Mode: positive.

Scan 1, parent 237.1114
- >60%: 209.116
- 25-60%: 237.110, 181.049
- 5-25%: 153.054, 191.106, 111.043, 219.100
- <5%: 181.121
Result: Peaks explained: 209.116 C12H17O3+, 181.049 C9H9O4+, 153.054 C8H9O3+. Composition C13H17O4+; not identified further. Estimated probability 0.99. It comes off at 9.1 min.

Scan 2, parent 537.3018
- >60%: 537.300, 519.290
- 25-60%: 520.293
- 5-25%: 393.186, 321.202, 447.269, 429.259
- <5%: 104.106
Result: Assigned ions: 519.290 C27H44NaO8+, 393.186 C19H30NaO7+, 321.202 C17H30NaO4+. Likely formula C27H46O9 ([M+Na]+, ion C27H46NaO9+). Estimated probability 0.95. It comes off at 8.6 min.

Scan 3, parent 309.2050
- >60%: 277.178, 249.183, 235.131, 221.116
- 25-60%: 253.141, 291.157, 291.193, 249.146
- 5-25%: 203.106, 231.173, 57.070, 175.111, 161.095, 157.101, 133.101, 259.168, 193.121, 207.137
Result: Assigned ions: 291.193 C18H27O3+, 277.178 C17H25O3+, 253.141 C14H21O4+, 249.183 C16H25O2+, 235.131 C14H19O3+, 221.116 C13H17O3+. Composition C18H29O4+; not identified further. Estimated probability 0.95. It comes off at 8.7 min.

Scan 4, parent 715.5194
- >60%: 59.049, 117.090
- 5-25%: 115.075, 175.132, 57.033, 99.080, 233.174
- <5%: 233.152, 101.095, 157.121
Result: Main product ions: 117.090 C6H13O2+, 59.049 C3H7O+. [M+H]+ of C36H74O13: PPG (12), CC(O)COC(C)COC(C)COC(C)COC(C)COC(C)COC(C)COC(C)COC(C)COC(C)COC(C)COC(C)CO. Likely class: Organooxygen compounds. Estimated probability 0.93. It comes off at 9.1 min.
Possible structures for C36H74O13 [M+H]+ (probability): PPG (12), CC(O)COC(C)COC(C)COC(C)COC(C)COC(C)COC(C)COC(C)COC(C)COC(C)COC(C)COC(C)CO (0.93); something else (0.07)

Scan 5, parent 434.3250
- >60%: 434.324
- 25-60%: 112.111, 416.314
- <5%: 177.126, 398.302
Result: Assigned ions: 416.314 C26H42NO3+, 398.302 C26H40NO2+, 177.126 C12H17O+, 112.111 C7H14N+. Composition C26H44NO4+; not identified further. Likely class: Steroids and steroid derivatives. Estimated probability 1.00. It comes off at 8.5 min.

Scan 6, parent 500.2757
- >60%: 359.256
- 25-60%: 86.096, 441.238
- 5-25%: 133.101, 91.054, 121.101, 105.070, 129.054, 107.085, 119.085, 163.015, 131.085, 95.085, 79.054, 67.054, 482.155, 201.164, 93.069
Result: Fragments: 441.238 C23H38O6P+, 359.256 C23H35O3+, 133.101 C10H13+, 91.054 C7H7+. Lipid: LPE 20:5 (C25H42NO7P, [M+H]+). Double-bond position and branching are not determined. It comes off at 8.6 min.

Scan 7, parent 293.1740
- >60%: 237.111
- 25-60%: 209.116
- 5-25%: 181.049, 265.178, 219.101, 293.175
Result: Likely formula C17H24O4 ([M+H]+, ion C17H25O4+). Estimated probability 0.82. It comes off at 8.8 min.

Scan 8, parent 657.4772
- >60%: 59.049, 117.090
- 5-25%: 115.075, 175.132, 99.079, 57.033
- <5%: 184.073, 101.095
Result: [M+H]+ of C33H68O12: PPG (11), CC(O)COC(C)COC(C)COC(C)COC(C)COC(C)COC(C)COC(C)COC(C)COC(C)COC(C)CO. Likely class: Organooxygen compounds. Estimated probability 0.91. It comes off at 8.7 min.
Possible structures for C33H68O12 [M+H]+ (probability): PPG (11), CC(O)COC(C)COC(C)COC(C)COC(C)COC(C)COC(C)COC(C)COC(C)COC(C)COC(C)CO (0.91); something else (0.09)

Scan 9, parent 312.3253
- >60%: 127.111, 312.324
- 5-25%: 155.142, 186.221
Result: Fragment formulas: 186.221 C12H28N+, 155.142 C10H19O+, 127.111 C8H15O+. Composition C20H42NO+; not identified further. Estimated probability 1.00. It comes off at 8.4 min.

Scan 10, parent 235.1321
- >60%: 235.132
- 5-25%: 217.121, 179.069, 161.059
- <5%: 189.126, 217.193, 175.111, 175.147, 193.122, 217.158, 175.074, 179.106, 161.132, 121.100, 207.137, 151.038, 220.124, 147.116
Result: Fragment formulas: 217.121 C14H17O2+, 179.069 C10H11O3+, 161.059 C10H9O2+. Composition C14H19O3+; not identified further. Estimated probability 1.00. It comes off at 8.5 min.

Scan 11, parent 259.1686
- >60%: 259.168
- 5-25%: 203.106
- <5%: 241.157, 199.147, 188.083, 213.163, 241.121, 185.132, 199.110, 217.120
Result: Assigned ions: 241.157 C17H21O+, 203.106 C13H15O2+, 199.147 C15H19+. Composition C17H23O2+; not identified further. Estimated probability 0.99. It comes off at 8.3 min.

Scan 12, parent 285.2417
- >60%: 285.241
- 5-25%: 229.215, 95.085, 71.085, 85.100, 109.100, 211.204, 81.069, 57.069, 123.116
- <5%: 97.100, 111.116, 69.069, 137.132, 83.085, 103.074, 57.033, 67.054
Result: Main product ions: 229.215 C14H29O2+, 95.085 C7H11+, 71.085 C5H11+. Composition C17H33O3+; not identified further. Estimated probability 1.00. It comes off at 9.0 min.

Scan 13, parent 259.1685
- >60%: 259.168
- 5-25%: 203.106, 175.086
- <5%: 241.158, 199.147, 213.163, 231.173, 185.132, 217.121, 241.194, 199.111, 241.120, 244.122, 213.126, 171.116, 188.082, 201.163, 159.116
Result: Composition C17H23O2+; not identified further. Estimated probability 1.00. It comes off at 9.2 min.

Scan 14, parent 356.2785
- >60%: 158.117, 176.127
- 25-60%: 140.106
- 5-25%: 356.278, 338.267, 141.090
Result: Main product ions: 338.267 C20H36NO3+, 176.127 C8H18NO3+, 158.117 C8H16NO2+, 140.106 C8H14NO+. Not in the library, but it fragments like a known compound (CC(C)CC1NC(=O)CCCCCCCC(C)OC(=O)CC1O) offset by +28.0313 = +C2H4. Ion C20H38NO4+, neutral C20H37NO4. The link is tentative. It comes off at 8.9 min.

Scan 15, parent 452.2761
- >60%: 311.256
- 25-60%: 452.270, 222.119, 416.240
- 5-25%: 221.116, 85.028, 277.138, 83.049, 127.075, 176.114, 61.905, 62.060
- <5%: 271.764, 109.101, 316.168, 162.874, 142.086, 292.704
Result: Main product ions: 311.256 C19H35O3+, 221.116 C13H17O3+, 85.028 C4H5O2+. Fragments are those of a lysophosphatidylethanolamine. Mass fits LPE 16:1, C21H42NO7P, as [M+H]+. It comes off at 8.8 min.

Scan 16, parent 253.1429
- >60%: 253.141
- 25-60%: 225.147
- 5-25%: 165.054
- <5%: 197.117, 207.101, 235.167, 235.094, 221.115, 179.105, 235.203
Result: Assigned ions: 225.147 C13H21O3+, 221.115 C13H17O3+, 207.101 C12H15O3+, 197.117 C11H17O3+, 179.105 C11H15O2+, 165.054 C9H9O3+. Composition C14H21O4+; not identified further. Estimated probability 0.92. It comes off at 8.3 min.

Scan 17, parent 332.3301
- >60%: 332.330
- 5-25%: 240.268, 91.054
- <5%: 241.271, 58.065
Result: Main product ions: 240.268 C16H34N+, 91.054 C7H7+, 58.065 C3H8N+. Benzyl-dimethyl-tetradecylammonium, CCCCCCCCCCCCCC[N+](C)(C)Cc1ccccc1 or a close isomer (C23H42N, [M]+). Likely class: Benzene and substituted derivatives. Estimated probability 0.95. It comes off at 9.2 min.
Possible structures for C23H42N [M]+ (probability): Benzyl-dimethyl-tetradecylammonium, CCCCCCCCCCCCCC[N+](C)(C)Cc1ccccc1 (0.95); something else (0.05)

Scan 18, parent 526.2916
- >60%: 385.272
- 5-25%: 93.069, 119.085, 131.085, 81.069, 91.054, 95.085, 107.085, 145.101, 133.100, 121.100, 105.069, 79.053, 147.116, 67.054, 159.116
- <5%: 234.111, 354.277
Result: Fragment formulas: 385.272 C25H37O3+, 93.069 C7H9+. LPE 22:6, C27H44NO7P, [M+H]+; lysophosphatidylethanolamine by its class-specific fragments. It comes off at 8.9 min.

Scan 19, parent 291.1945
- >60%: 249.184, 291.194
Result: Composition C18H27O3+; not identified further. Estimated probability 1.00. It comes off at 9.1 min.

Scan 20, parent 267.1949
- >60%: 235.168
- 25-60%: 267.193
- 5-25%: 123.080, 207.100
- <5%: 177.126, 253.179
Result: Main product ions: 253.179 C15H25O3+, 235.168 C15H23O2+, 177.126 C12H17O+, 123.080 C8H11O+. Composition C16H27O3+; not identified further. Estimated probability 1.00. It comes off at 8.8 min.

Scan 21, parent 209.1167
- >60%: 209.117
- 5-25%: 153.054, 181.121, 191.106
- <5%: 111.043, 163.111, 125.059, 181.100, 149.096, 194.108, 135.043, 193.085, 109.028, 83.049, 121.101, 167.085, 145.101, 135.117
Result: Main product ions: 191.106 C12H15O2+, 181.121 C11H17O2+, 153.054 C8H9O3+, 111.043 C6H7O2+. Composition C12H17O3+; not identified further. Estimated probability 1.00. It comes off at 9.1 min.

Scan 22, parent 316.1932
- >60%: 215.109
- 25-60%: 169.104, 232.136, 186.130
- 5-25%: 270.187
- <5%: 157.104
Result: Peaks explained: 232.136 C11H22NO2S+, 215.109 C11H19O2S+, 186.130 C10H20NS+, 169.104 C10H17S+. Likely formula C16H29NO3S ([M+H]+, ion C16H30NO3S+). Estimated probability 0.93. It comes off at 8.8 min.

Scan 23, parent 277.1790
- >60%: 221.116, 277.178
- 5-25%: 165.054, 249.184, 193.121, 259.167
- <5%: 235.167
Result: Fragment formulas: 249.184 C16H25O2+, 221.116 C13H17O3+, 193.121 C12H17O2+, 165.054 C9H9O3+. Composition C17H25O3+; not identified further. Estimated probability 1.00. It comes off at 9.2 min.

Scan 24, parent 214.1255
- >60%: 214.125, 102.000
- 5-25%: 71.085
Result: Assigned ions: 102.000 C3H4NOS+, 71.085 C5H11+. [M+H]+ of C11H19NOS: Octhilinone, CCCCCCCCn1sccc1=O. Estimated probability 0.97. It comes off at 8.3 min.
Possible structures for C11H19NOS [M+H]+ (probability): Octhilinone, CCCCCCCCn1sccc1=O (0.97); something else (0.03)

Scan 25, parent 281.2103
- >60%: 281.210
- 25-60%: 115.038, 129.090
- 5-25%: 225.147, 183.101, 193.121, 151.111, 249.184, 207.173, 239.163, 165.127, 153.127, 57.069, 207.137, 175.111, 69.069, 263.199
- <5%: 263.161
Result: Composition C17H29O3+; not identified further. Estimated probability 0.98. It comes off at 8.7 min.

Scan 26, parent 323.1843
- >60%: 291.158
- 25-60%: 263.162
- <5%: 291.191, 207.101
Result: Main product ions: 291.158 C17H23O4+, 263.162 C16H23O3+, 207.101 C12H15O3+. Likely formula C18H26O5 ([M+H]+, ion C18H27O5+). Estimated probability 0.94. It comes off at 9.2 min.

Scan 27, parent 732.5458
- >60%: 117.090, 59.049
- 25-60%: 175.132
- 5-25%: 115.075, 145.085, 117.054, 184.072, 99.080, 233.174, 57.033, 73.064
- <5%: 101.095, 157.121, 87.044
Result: Main product ions: 117.090 C6H13O2+, 59.049 C3H7O+. [M+NH4]+ of C36H74O13: PPG (12), CC(O)COC(C)COC(C)COC(C)COC(C)COC(C)COC(C)COC(C)COC(C)COC(C)COC(C)COC(C)CO. Likely class: Organooxygen compounds. Estimated probability 0.92. It comes off at 9.1 min.
Possible structures for C36H74O13 [M+NH4]+ (probability): PPG (12), CC(O)COC(C)COC(C)COC(C)COC(C)COC(C)COC(C)COC(C)COC(C)COC(C)COC(C)COC(C)CO (0.92); something else (0.08)

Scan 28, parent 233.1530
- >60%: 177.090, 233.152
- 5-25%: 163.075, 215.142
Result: Assigned ions: 215.142 C15H19O+, 177.090 C11H13O2+, 163.075 C10H11O2+. Composition C15H21O2+; not identified further. Estimated probability 1.00. It comes off at 8.3 min.

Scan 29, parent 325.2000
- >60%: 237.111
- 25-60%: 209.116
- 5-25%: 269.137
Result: Fragment formulas: 269.137 C14H21O5+, 237.111 C13H17O4+, 209.116 C12H17O3+. Likely formula C18H28O5 ([M+H]+, ion C18H29O5+). Estimated probability 0.83. It comes off at 9.1 min.

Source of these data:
Source given for the study: environmental samples
MS platform: LTQ Orbitrap Elite
Material: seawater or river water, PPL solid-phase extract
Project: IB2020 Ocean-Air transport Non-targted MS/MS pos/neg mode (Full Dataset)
